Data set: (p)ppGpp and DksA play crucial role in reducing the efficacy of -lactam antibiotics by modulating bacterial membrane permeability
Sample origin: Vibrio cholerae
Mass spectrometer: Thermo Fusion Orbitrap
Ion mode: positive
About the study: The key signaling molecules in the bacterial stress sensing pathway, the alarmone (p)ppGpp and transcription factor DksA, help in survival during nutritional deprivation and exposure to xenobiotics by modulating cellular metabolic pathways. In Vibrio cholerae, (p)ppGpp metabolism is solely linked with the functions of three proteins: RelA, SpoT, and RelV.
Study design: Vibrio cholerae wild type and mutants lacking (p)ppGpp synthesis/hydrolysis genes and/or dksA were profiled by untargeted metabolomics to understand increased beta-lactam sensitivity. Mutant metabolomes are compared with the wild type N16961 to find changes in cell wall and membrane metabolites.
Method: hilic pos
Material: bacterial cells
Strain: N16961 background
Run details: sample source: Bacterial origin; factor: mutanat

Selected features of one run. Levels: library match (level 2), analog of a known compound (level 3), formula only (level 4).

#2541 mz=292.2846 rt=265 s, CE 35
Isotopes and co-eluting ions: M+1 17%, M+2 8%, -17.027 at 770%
strong (>30%): 57.0703 [C4H9+] 59.0495 [C3H7O+] 71.0860 [C5H11+] 85.1016 [C6H13+]
medium (5-30%): 117.0917 [C6H13O2+] 135.1021 [C6H15O3+]
Interpretation: C16H38NO3+; most likely C16H34O3 as [M+NH4]+. No structure assigned.

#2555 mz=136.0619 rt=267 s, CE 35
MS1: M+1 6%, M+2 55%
strong (>30%): 136.0623 [C5H6N5+ precursor]
medium (5-30%): 109.0111 119.0358 [C5H3N4+]
weak (<5%): 50.0672 70.9401
Interpretation: Ion formula C5H6N5+; adduct and structure open.

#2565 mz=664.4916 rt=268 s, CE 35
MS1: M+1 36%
strong (>30%): 523.4735 [C33H63O4+]
medium (5-30%): 71.0858 [C5H11+] 83.0860 [C6H11+] 94.1071 95.0858 [C7H11+] 109.1012 [C8H13+] 112.8783 112.8962 123.1168 [C9H15+] 319.6706 608.3975
Interpretation: phosphatidylethanolamine; PE 30:0; C35H70NO8P; [M+H]+. Sum composition; the individual chains are not resolved.

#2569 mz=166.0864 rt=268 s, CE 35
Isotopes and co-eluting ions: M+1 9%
strong (>30%): 120.0813 [C8H10N+]
medium (5-30%): 103.0547 [C8H7+]
weak (<5%): 93.0704 [C7H9+]
Interpretation: Neutral formula C9H11NO2 ([M+H]+); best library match Phenylalanine, SMILES c1cccc(CC(N)C(=O)O)c1. Compound class: Organic acids and derivatives > Carboxylic acids and derivatives.

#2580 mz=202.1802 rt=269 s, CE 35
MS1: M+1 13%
strong (>30%): 62.0603 [C2H8NO+] 102.0918 [C5H12NO+] 202.1808 [C11H24NO2+ precursor]
medium (5-30%): 52.9044 57.0703 [C4H9+] 63.0006 71.8838 81.0698 [C6H9+] 85.0650 [C5H9O+] 169.8607
Interpretation: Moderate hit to 4-Hydroxy-1-(2-hydroxyethyl)-2,2,6,6-tetramethylpiperidine, CC1(C)CC(O)CC(C)(C)N1CCO; C11H23NO2 as [M+H]+. The formula is firmer than the structure.

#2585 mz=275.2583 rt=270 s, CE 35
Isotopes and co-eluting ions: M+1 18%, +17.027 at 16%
strong (>30%): 57.0702 [C4H9+] 59.0495 [C3H7O+] 71.0860 [C5H11+] 85.1016 [C6H13+]
medium (5-30%): 117.0913 [C6H13O2+]
Interpretation: C16H35O3+; most likely C16H34O3 as [M+H]+. No structure assigned.
Candidates for C16H34O3 [M+H]+, with the chance of each: 1-(1-decoxypropan-2-yloxy)propan-2-ol, CCCCCCCCCCOCC(C)OCC(C)O: 0.11 | CC(C)CCCC(C)CCOCC(C)OCC(C)O (in silico): 0.08 | other: 0.81

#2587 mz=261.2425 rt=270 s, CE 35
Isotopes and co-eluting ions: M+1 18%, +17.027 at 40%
strong (>30%): 57.0702 [C4H9+] 59.0495 [C3H7O+] 71.0860 [C5H11+] 112.8962
medium (5-30%): 85.1016 [C6H13+] 103.0758 [C5H11O2+]
weak (<5%): 50.9616 67.9685 72.0473 166.8139 173.8384
Interpretation: C15H33O3+; most likely C15H32O3 as [M+H]+. No structure assigned. Class: Organooxygen compounds.
Candidates for C15H32O3 [M+H]+, with the chance of each: 1-[2-(2-methoxyethoxy)ethoxy]decane, CCCCCCCCCCOCCOCCOC: 0.45 | other: 0.55

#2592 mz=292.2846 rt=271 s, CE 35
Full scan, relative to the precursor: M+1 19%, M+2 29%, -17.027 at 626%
strong (>30%): 57.0702 [C4H9+] 59.0495 [C3H7O+] 71.0859 [C5H11+] 85.1016 [C6H13+]
medium (5-30%): 117.0914 [C6H13O2+] 135.1023 [C6H15O3+]
weak (<5%): 57.0338 [C3H5O+]
Interpretation: C16H38NO3+; most likely C16H34O3 as [M+NH4]+. No structure assigned.

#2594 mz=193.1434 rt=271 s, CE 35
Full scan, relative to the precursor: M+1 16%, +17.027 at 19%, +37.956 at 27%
strong (>30%): 59.0495 [C3H7O+]
medium (5-30%): 57.0338 [C3H5O+]
weak (<5%): 52.9426 152.0022
Interpretation: Ion formula C9H21O4+; adduct and structure open.
Candidates for C9H20O4 [M+H]+, with the chance of each: 2-[2-(2-hydroxypropoxy)propoxy]propan-1-ol, CC(O)COC(C)COC(C)CO: 0.30 | 2-[2-(3-hydroxypropoxy)propoxy]propan-1-ol, CC(CO)OCC(C)OCCCO: 0.06 | CC(CO)OCCCOCCCO (in silico): 0.03 | other: 0.61

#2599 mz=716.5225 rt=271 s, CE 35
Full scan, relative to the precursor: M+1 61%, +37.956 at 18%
strong (>30%): 575.5056 [C37H67O4+]
medium (5-30%): 81.0704 [C6H9+] 122.1640 131.9916 164.1077 [C10H14NO+] 184.9055 198.0647 276.9485 302.7752 327.3499 356.6646 399.7219 407.7631
Interpretation: phosphatidylethanolamine; PE 34:2; C39H74NO8P; [M+H]+. Only the total of carbons and double bonds is known.

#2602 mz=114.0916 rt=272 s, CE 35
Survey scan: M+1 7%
strong (>30%): 114.0918 [C6H12NO+ precursor]
medium (5-30%): 69.0703 [C5H9+] 79.0547 [C6H7+] 96.0812 [C6H10N+]
weak (<5%): 55.0545 [C4H7+] 67.0545 [C5H7+] 68.0498 [C4H6N+] 72.0810 [C4H10N+] 81.0577 97.0652 [C6H9O+]
Interpretation: Ion formula C6H12NO+; adduct and structure open.

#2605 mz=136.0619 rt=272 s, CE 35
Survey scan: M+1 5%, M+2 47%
strong (>30%): 136.0623 [C5H6N5+ precursor]
medium (5-30%): 109.0110 119.0355 [C5H3N4+]
weak (<5%): 65.0721 92.0248 [C4H2N3+] 115.9102
Interpretation: Ion formula C5H6N5+; adduct and structure open. Class: Imidazopyrimidines.

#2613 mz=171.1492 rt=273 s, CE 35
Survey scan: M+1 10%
strong (>30%): 55.0545 [C4H7+] 72.0449 [C3H6NO+] 89.0711 [C3H9N2O+] 112.8965 171.1498 [C9H19N2O+ precursor]
medium (5-30%): 55.0236 55.0330 150.9536 154.1908
Interpretation: C9H19N2O+; most likely C9H18N2O as [M+H]+. No structure assigned.
Candidates for C9H18N2O [M+H]+, with the chance of each: 3-Cyclohexyl-1,1-dimethylurea, CN(C)C(=O)NC1CCCCC1: 0.19 | other: 0.81

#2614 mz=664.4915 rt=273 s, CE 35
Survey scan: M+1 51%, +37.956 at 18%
strong (>30%): 523.4740 [C33H63O4+]
medium (5-30%): 57.0701 [C4H9+] 71.0858 [C5H11+] 74.9604 81.0703 [C6H9+] 85.1017 [C6H13+] 95.0858 [C7H11+] 208.0789 549.4912 552.3362
Interpretation: PE 30:0, C35H70NO8P, [M+H]+; phosphatidylethanolamine by its class-specific fragments. Sum composition; the individual chains are not resolved.

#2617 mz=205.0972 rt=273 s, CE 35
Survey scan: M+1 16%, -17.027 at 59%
strong (>30%): 118.0656 [C8H8N+] 146.0606 [C9H8NO+] 188.0711 [C11H10NO2+]
medium (5-30%): 64.0745 97.0432 124.1592 132.0816 [C9H10N+] 143.0733 [C10H9N+•] 144.0812 [C10H10N+] 149.9685 149.9754 150.0062 150.0132 159.0921 [C10H11N2+]
Interpretation: Formula C11H12N2O2, ion [M+H]+. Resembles Tryptophan (NC(Cc1c[nH]c2ccccc12)C(=O)O) but not peak for peak; possibly an isomer. Compound class: Organoheterocyclic compounds > Indoles and derivatives.

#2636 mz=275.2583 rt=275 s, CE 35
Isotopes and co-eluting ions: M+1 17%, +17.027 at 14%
strong (>30%): 57.0703 [C4H9+] 59.0495 [C3H7O+] 71.0860 [C5H11+] 85.1016 [C6H13+]
medium (5-30%): 69.0702 [C5H9+] 117.0910 [C6H13O2+]
Interpretation: C16H35O3+; most likely C16H34O3 as [M+H]+. No structure assigned.
Candidates for C16H34O3 [M+H]+, with the chance of each: 1-(1-decoxypropan-2-yloxy)propan-2-ol, CCCCCCCCCCOCC(C)OCC(C)O: 0.11 | CC(C)CCCC(C)CCOCC(C)OCC(C)O (in silico): 0.08 | other: 0.81

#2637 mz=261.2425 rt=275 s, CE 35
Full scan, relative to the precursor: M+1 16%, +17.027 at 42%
strong (>30%): 57.0703 [C4H9+] 59.0495 [C3H7O+] 103.0759 [C5H11O2+] 112.8963
medium (5-30%): 71.0860 [C5H11+] 85.1016 [C6H13+]
weak (<5%): 113.9867
Interpretation: C15H33O3+; most likely C15H32O3 as [M+H]+. No structure assigned. Class: Organooxygen compounds.
Candidates for C15H32O3 [M+H]+, with the chance of each: 1-[2-(2-methoxyethoxy)ethoxy]decane, CCCCCCCCCCOCCOCCOC: 0.45 | other: 0.55

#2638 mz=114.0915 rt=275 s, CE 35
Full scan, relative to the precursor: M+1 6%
strong (>30%): 114.0919 [C6H12NO+ precursor]
medium (5-30%): 55.0546 [C4H7+] 69.0704 [C5H9+] 79.0547 [C6H7+] 96.0814 [C6H10N+]
weak (<5%): 55.0182 [C3H3O+] 67.0544 [C5H7+] 68.0498 [C4H6N+] 72.0811 [C4H10N+] 77.0390 95.0496 97.0652 [C6H9O+]
Interpretation: Ion formula C6H12NO+; adduct and structure open.

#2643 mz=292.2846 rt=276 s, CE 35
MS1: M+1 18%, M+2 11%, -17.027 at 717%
strong (>30%): 57.0702 [C4H9+] 59.0495 [C3H7O+] 71.0860 [C5H11+] 85.1016 [C6H13+]
medium (5-30%): 114.8936 117.0916 [C6H13O2+]
weak (<5%): 69.0702 [C5H9+] 135.1020 [C6H15O3+]
Interpretation: C16H38NO3+; most likely C16H34O3 as [M+NH4]+. No structure assigned.

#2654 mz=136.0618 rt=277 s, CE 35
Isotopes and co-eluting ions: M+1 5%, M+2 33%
strong (>30%): 136.0624 [C5H6N5+ precursor]
medium (5-30%): 92.0247 [C4H2N3+] 119.0357 [C5H3N4+]
weak (<5%): 57.0191 69.0976 104.0991 121.0889
Interpretation: Ion formula C5H6N5+; adduct and structure open. Class: Imidazopyrimidines.

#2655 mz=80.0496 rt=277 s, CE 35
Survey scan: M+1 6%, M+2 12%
strong (>30%): 80.0500 [C5H6N+ precursor]
medium (5-30%): 53.0388 [C4H5+]
weak (<5%): 66.9708 67.9919 68.0309
Interpretation: Ion formula C5H6N+; adduct and structure open.

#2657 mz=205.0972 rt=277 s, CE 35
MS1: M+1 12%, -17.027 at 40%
strong (>30%): 118.0657 [C8H8N+] 146.0607 [C9H8NO+] 188.0714 [C11H10NO2+]
medium (5-30%): 105.1276 116.9198 143.0732 [C10H9N+•] 144.0812 [C10H10N+] 158.0792 159.0924 [C10H11N2+] 198.0667
Interpretation: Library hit: Tryptophan; C11H12N2O2; [M+H]+; NC(Cc1c[nH]c2ccccc12)C(=O)O. Ambiguous: O=C(O)CNCc1c[nH]c2ccccc12 fits too. Belongs to Organoheterocyclic compounds / Indoles and derivatives.

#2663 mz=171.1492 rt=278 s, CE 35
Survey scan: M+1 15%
strong (>30%): 55.0545 [C4H7+] 72.0446 [C3H6NO+] 83.0858 [C6H11+] 89.0713 [C3H9N2O+] 171.1495 [C9H19N2O+ precursor]
medium (5-30%): 50.9255
Interpretation: C9H19N2O+; most likely C9H18N2O as [M+H]+. No structure assigned.
Candidates for C9H18N2O [M+H]+, with the chance of each: 3-Cyclohexyl-1,1-dimethylurea, CN(C)C(=O)NC1CCCCC1: 0.26 | other: 0.74

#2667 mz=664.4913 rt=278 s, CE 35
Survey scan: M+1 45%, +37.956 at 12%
strong (>30%): 523.4738 [C33H63O4+]
medium (5-30%): 57.0702 [C4H9+] 71.0858 [C5H11+] 81.0701 [C6H9+] 85.1017 [C6H13+] 95.0859 [C7H11+] 112.8964 121.0005 152.8447 232.9017 496.2697 556.9550 581.8510 617.1975
Interpretation: Fragments are those of a phosphatidylethanolamine. Mass fits PE 30:0, C35H70NO8P, as [M+H]+.

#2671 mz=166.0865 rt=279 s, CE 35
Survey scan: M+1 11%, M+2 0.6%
strong (>30%): 120.0814 [C8H10N+]
medium (5-30%): 103.0548 [C8H7+]
weak (<5%): 93.0703 [C7H9+]
Interpretation: C9H11NO2, seen as [M+H]+. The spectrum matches Phenylalanine, NC(Cc1ccccc1)C(=O)O (MSI level 2). Belongs to Carboxylic acids and derivatives.

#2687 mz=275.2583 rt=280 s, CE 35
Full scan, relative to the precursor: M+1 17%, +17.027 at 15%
strong (>30%): 57.0703 [C4H9+] 59.0495 [C3H7O+] 71.0860 [C5H11+] 85.1016 [C6H13+]
medium (5-30%): 117.0915 [C6H13O2+]
weak (<5%): 69.0702 [C5H9+]
Interpretation: C16H35O3+; most likely C16H34O3 as [M+H]+. No structure assigned.
Candidates for C16H34O3 [M+H]+, with the chance of each: 1-(1-decoxypropan-2-yloxy)propan-2-ol, CCCCCCCCCCOCC(C)OCC(C)O: 0.11 | CC(C)CCCC(C)CCOCC(C)OCC(C)O (in silico): 0.08 | other: 0.81

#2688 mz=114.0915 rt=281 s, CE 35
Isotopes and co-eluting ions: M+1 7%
strong (>30%): 114.0918 [C6H12NO+ precursor]
medium (5-30%): 55.0546 [C4H7+] 69.0702 [C5H9+] 79.0546 [C6H7+] 96.0812 [C6H10N+]
weak (<5%): 55.0180 [C3H3O+] 67.0545 [C5H7+] 68.0497 [C4H6N+] 72.0810 [C4H10N+] 78.0386 86.0967 [C5H12N+] 105.0448
Interpretation: Ion formula C6H12NO+; adduct and structure open.

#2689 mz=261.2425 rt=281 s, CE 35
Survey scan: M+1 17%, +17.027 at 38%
strong (>30%): 57.0703 [C4H9+] 59.0495 [C3H7O+] 71.0860 [C5H11+] 103.0759 [C5H11O2+] 112.8963
medium (5-30%): 85.1014 [C6H13+]
weak (<5%): 63.0289 85.1041 102.8679 253.1850
Interpretation: C15H33O3+; most likely C15H32O3 as [M+H]+. No structure assigned. Class: Organooxygen compounds.
Candidates for C15H32O3 [M+H]+, with the chance of each: 1-[2-(2-methoxyethoxy)ethoxy]decane, CCCCCCCCCCOCCOCCOC: 0.45 | other: 0.55

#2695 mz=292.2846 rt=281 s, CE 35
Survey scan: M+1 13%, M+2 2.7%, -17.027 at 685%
strong (>30%): 57.0703 [C4H9+] 59.0495 [C3H7O+] 71.0860 [C5H11+] 85.1017 [C6H13+]
medium (5-30%): 83.0857 [C6H11+] 117.0917 [C6H13O2+] 135.1021 [C6H15O3+]
Interpretation: C16H38NO3+; most likely C16H34O3 as [M+NH4]+. No structure assigned.

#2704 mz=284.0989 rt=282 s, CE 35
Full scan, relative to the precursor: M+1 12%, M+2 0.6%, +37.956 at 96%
strong (>30%): 152.0574 [C5H6N5O+]
medium (5-30%): 153.0413 [C5H5N4O2+]
Interpretation: C10H14N5O5+; most likely C10H13N5O5 as [M+H]+. No structure assigned. Class: Purine nucleosides.
Candidates for C10H13N5O5 [M+H]+, with the chance of each: Guanosine, Nc1nc2c(ncn2C2OC(CO)C(O)C2O)c(=O)[nH]1: 0.43 | other: 0.57

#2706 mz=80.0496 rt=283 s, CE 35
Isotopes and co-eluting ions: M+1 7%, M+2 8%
strong (>30%): 80.0499 [C5H6N+ precursor]
medium (5-30%): 53.0389 [C4H5+]
weak (<5%): 63.9206 64.9706 67.9513
Interpretation: Ion formula C5H6N+; adduct and structure open.

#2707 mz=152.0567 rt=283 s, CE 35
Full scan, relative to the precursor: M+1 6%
strong (>30%): 152.0573 [C5H6N5O+ precursor]
medium (5-30%): 71.8955 110.0352 [C4H4N3O+] 135.0306 [C5H3N4O+]
Interpretation: Ion formula C5H6N5O+; adduct and structure open.

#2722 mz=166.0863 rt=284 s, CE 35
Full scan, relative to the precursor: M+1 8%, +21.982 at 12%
strong (>30%): 120.0813 [C8H10N+ phenylalanine immonium]
medium (5-30%): 93.0704 [C7H9+ (piece *Cc1ccccc1)] 103.0548 [C8H7+]
Interpretation: C9H11NO2, seen as [M+H]+. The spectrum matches Phenylalanine, OC(=O)C(N)Cc1ccccc1 (MSI level 2). Stereochemistry is not determined. Class: Organic acids and derivatives > Carboxylic acids and derivatives.
